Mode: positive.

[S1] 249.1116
vs (> 50 %): 249.1120 [precursor]. s (20–50 %): 187.0754 [C12H11O2+] 159.0806 [C11H11O+]. m (5–20 %): 231.1016 [C14H15O3+] 213.1112 204.0782 [C12H12O3+•] 189.0911 [C12H13O2+] 175.0965 171.0805 [C12H11O+] 161.0962 [C11H13O+] 157.0650 [C11H9O+] 131.0856 [C10H11+] 129.0699 [C10H9+] 83.0857 [C6H11+]. w (≤ 5 %): 231.1421 221.1175 [C13H17O3+] 216.0784 [C13H12O3+•] 199.0755 [C13H11O2+] 191.1068 [C12H15O2+] 189.1271 173.0962 [C12H13O+] 171.1169 [C13H15+] 170.0727 [C12H10O+•] 145.1012 [C11H13+] 145.0648 [C10H9O+] 143.0857 [C11H11+] 111.0805 [C7H11O+] 99.0441 [C5H7O2+].
ID: Ion formula C14H17O4+; adduct and structure open. Confidence 1.00. RT 2.3 min.

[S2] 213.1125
vs (> 50 %): 213.1124 [precursor] 167.0704 [C9H11O3+]. s (20–50 %): 195.1034 175.0968 [C8H15O4+] 163.0755 [C10H11O2+] 137.0961 [C9H13O+] 135.0805 111.0805 [C7H11O+] 107.0492 [C7H7O+] 95.0856 [C7H11+] 93.0699 [C7H9+] 83.0857 [C6H11+]. m (5–20 %): 177.1275 159.1170 157.0862 [C8H13O3+] 155.1068 [C9H15O2+] 153.0913 [C9H13O2+] 149.0962 [C10H13O+] 135.1168 [C10H15+] 125.0962 121.1013 119.0856 [C9H11+] 109.0649 [C7H9O+] 107.0856 [C8H11+] 99.0441 [C5H7O2+] 79.0545 [C6H7+] 71.0495 [C4H7O+] 55.0548 [C4H7+].
ID: Ion formula C11H17O4+; adduct and structure open. Confidence 1.00. RT 2.2 min.

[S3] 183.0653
vs (> 50 %): 123.0440 [C7H7O2+] 95.0492 [C6H7O+]. s (20–50 %): 155.0703 [C8H11O3+] 140.0468 [C7H8O3+•]. m (5–20 %): 183.0654 [precursor] 165.0911 131.9742 125.0597 [C7H9O2+] 123.0802 113.9637. w (≤ 5 %): 159.9693 155.1058 151.0694 147.0805 141.9588 137.0961 124.0473 119.0856 109.1012 105.0447 99.0441 97.0648 96.0525 95.0855 [C7H11+] 93.0700 81.0701 71.0495 67.0546.
ID: Likely formula C9H10O4 ([M+H]+, ion C9H11O4+). Confidence 0.96. RT 2.2 min.
Possible structures for C9H10O4 [M+H]+ (probability): Syringaldehyde, COc1cc(C=O)cc(OC)c1O: 0.29 | 5-hydroxy-2,4-dimethoxybenzaldehyde, COc1cc(OC)c(C=O)cc1O: 0.03 | 4-hydroxy-2,5-dimethoxybenzaldehyde, COc1cc(C=O)c(OC)cc1O: 0.03 | none of these: 0.65

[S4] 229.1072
vs (> 50 %): 169.0862 [C9H13O3+]. s (20–50 %): 211.0969 [C11H15O4+] 193.0861 [C11H13O3+] 183.1018 [C10H15O3+] 165.0913 [C10H13O2+] 123.0805 99.0442 [C5H7O2+]. m (5–20 %): 210.1577 193.1222 175.0756 [C11H11O2+] 153.0912 [C9H13O2+] 152.1154 151.1120 [C10H15O+] 151.0759 [C9H11O2+] 147.0805 [C10H11O+] 141.0909 [C8H13O2+] 137.0961 [C9H13O+] 133.1012 124.0840 119.0856 [C9H11+] 109.1012 [C8H13+] 109.0648 [C7H9O+] 105.0701 [C8H9+] 95.0857 [C7H11+] 95.0493 [C6H7O+] 93.0700 [C7H9+] 81.0702 [C6H9+] 71.0495 [C4H7O+].
ID: Likely formula C11H16O5 ([M+H]+, ion C11H17O5+). Confidence 0.89. RT 2.2 min.

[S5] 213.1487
vs (> 50 %): 177.1274 [C12H17O+] 159.1169 [C12H15+] 155.1068 [C9H15O2+] 153.0911 [C9H13O2+] 137.0961 [C9H13O+] 135.1169 [C10H15+] 119.0856 [C9H11+] 107.0856 [C8H11+] 99.0442 [C5H7O2+] 95.0856 [C7H11+] 93.0700 [C7H9+] 71.0495 [C4H7O+]. s (20–50 %): 195.1382 [C12H19O2+] 195.1015 177.0915 169.0863 [C9H13O3+] 167.0704 154.0945 149.0963 [C10H13O+] 135.0804 133.1012 125.0960 121.1013 109.1013 [C8H13+] 109.0648 [C7H9O+] 107.0493 [C7H7O+] 97.0649 [C6H9O+] 85.0650 [C5H9O+].
ID: Ion formula C12H21O3+; adduct and structure open. Confidence 1.00. RT 2.2 min.

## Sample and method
Species: Homo sapiens
MS platform: Q Exactive
Material: arm skin
Clinical group: healthy
Method: C18 positive ESI, Q Exactive
Extract: ethanol-water (9:1)
Project: Amerindians UrbanizationGradient
